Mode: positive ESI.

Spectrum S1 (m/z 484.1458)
81.034,10 "C5H5O+"
85.029,100 "C4H5O2+"
91.039,9 "C3H7O3+"
97.029,38 "C5H5O2+"
99.044,7 "C5H7O2+"
101.023,88 "C4H5O3+"
103.039,12 "C4H7O3+"
109.029,19 "C6H5O2+"
119.034,33 "C4H7O4+"
127.039,84 "C6H7O3+"
143.034,5 "C6H7O4+"
145.050,78 "C6H9O4+"
161.044,2
163.060,4
173.045,7 "C7H9O5+"
187.039,3
203.055,6 "C8H11O6+"
205.049,5 "C11H9O4+"
211.040,2
227.055,2
229.050,5 "C13H9O4+"
245.066,16 "C10H13O7+"
253.050,4
263.076,6 "C10H15O8+"
271.061,12 "C15H11O5+"
277.051,8
295.060,9
313.073,3
Result: Ion C21H26NO12+, likely [M+NH4]+ of C21H22O12; structure open. Estimated probability 0.99. Eluted at 3.0 min.

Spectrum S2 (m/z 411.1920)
115.054,1
117.070,2
120.081,17 "C8H10N+"
128.062,3
131.085,1
141.070,15 "C11H9+"
143.085,11 "C11H11+"
158.097,100 "C11H12N+"
159.081,2
160.112,2
162.091,10 "C10H12NO+"
166.086,2
169.065,18 "C12H9O+"
176.107,7 "C11H14NO+"
186.092,2
187.075,37 "C12H11O2+"
190.086,2
204.102,45 "C12H14NO2+"
208.097,1
222.113,3
365.186,1
Result: Ion C23H27N2O5+, likely [M+H]+ of C23H26N2O5; structure open. Estimated probability 0.97. Eluted at 3.1 min.

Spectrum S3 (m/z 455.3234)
86.097,10 "C5H12N+"
146.118,7 "C7H16NO2+"
183.149,3
185.165,10 "C10H21N2O+"
211.144,1
213.160,2
243.171,100 "C12H23N2O3+"
248.066,3
252.061,11
Result: Ion C23H43N4O5+, likely [M+H]+ of C23H42N4O5; structure open. Estimated probability 0.95. Eluted at 3.1 min.

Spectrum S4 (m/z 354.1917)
82.065,8 "C5H8N+"
93.070,5 "C7H9+"
97.065,7 "C6H9O+"
105.070,5 "C8H9+"
114.091,6 "C6H12NO+"
117.070,19 "C9H9+"
121.066,6 "C8H9O+"
131.086,25 "C10H11+"
132.102,10 "C6H14NO2+"
133.101,13 "C10H13+"
145.065,6 "C10H9O+"
159.081,100 "C11H11O+ (C7H17NO5 lost)"
161.096,57 "C11H13O+ (C7H15NO5 lost)"
176.107,5 "C11H14NO+ (C7H14O5 lost)"
177.091,20 "C11H13O2+ (C7H15NO4 lost)"
178.122,19 "C11H16NO+ (C7H12O5 lost)"
184.133,4 "C10H18NO2+ (C8H10O4 lost)"
187.076,15 "C12H11O2+ (C6H17NO4 lost)"
193.086,6 "C11H13O3+ (C7H15NO3 lost)"
196.133,10 "C11H18NO2+ (C7H10O4 lost)"
204.102,10 "C12H14NO2+ (C6H14O4 lost)"
205.086,47 "C12H13O3+ (C6H15NO3 lost)"
222.113,34 "C12H16NO3+ (C6H12O3 lost)"
240.123,12 "C12H18NO4+ (C6H10O2 lost)"
292.191,6 "C17H26NO3+ (CH2O3 lost)"
318.170,10 "C18H24NO4+ (2 H2O lost)"
336.180,33 "C18H26NO5+ (H2O lost)"
354.196,7 "precursor"
Result: Ion C18H28NO6+, likely [M+H]+ of C18H27NO6; structure open. Estimated probability 0.76. Eluted at 3.2 min.

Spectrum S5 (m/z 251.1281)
99.044,13 "C5H7O2+ (C9H12O2 lost)"
105.070,2
117.055,2
123.044,2
125.060,2
133.065,3
135.081,1
137.060,1
151.039,59 "C8H7O3+ (C6H12O lost)"
151.075,5 "C9H11O2+ (C5H8O2 lost)"
153.091,9 "C9H13O2+ (C5H6O2 lost)"
161.060,6 "C10H9O2+ (C4H10O2 lost)"
163.076,1
179.070,100 "C10H11O3+ (C4H8O lost)"
191.107,3
197.081,74 "C10H13O4+ (C4H6 lost)"
209.117,5 "C12H17O3+ (C2H2O lost)"
251.128,10 "precursor"
Result: Ion C14H19O4+, likely [M+H]+ of C14H18O4; structure open. Estimated probability 0.86. Eluted at 3.3 min.

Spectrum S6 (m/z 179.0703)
91.904,3
105.070,7 "C8H9+ (C2H2O3 lost)"
120.053,2
128.951,4
132.909,2
132.947,2
133.065,5 "C9H9O+ (CH2O2 lost)"
151.039,27 "C8H7O3+ (C2H4 lost)"
151.077,2
155.844,2
155.975,4
179.071,100 "precursor"
Result: The ion is C10H11O3+. Estimated probability 1.00. Eluted at 3.3 min.

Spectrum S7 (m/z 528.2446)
79.054,2
85.028,3
86.060,2
87.061,2
91.055,2
93.070,11 "C7H9+"
94.065,11 "C6H8N+"
107.086,3
115.055,2
117.070,16 "C9H9+"
127.039,3
132.102,11 "C6H14NO2+"
134.096,9 "C9H12N+"
135.081,100 "C9H11O+"
152.107,19 "C9H14NO+"
184.133,2
208.134,7 "C12H18NO2+"
248.165,5 "C15H22NO2+"
263.834,2
266.175,11 "C15H24NO3+"
Result: The ion is C25H38NO11+. Estimated probability 0.94. Eluted at 3.3 min.

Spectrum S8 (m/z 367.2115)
79.055,12 "C6H7+"
81.070,18 "C6H9+"
91.054,13 "C7H7+"
93.070,15 "C7H9+"
95.049,6 "C6H7O+"
105.070,7 "C8H9+"
107.049,15 "C7H7O+"
109.065,85 "C7H9O+"
119.085,13 "C9H11+"
121.065,7 "C8H9O+"
131.086,11 "C10H11+"
133.101,35 "C10H13+"
135.080,6 "C9H11O+"
137.060,100 "C8H9O2+"
147.117,8 "C11H15+"
157.102,10 "C12H13+"
159.117,8 "C12H15+"
161.096,11 "C11H13O+"
175.112,14 "C12H15O+ (C8H16O5 lost)"
185.096,11 "C13H13O+ (C7H18O5 lost)"
203.107,9 "C13H15O2+ (C7H16O4 lost)"
295.171,8 "C20H23O2+ (H8O4 lost)"
305.211,10 "C19H29O3+ (CH2O3 lost)"
307.191,10 "C18H27O4+ (C2H4O2 lost)"
313.181,13 "C20H25O3+ (3 H2O lost)"
331.191,13 "C20H27O4+ (2 H2O lost)"
349.201,19 "C20H29O5+ (H2O lost)"
367.211,57 "precursor"
Result: The ion is C20H31O6+. Estimated probability 1.00. Eluted at 3.4 min.

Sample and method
Source: Bacillus subtilis
MS platform: Q Exactive
Study: Bacillus-Fungus interaction IV
Keywords: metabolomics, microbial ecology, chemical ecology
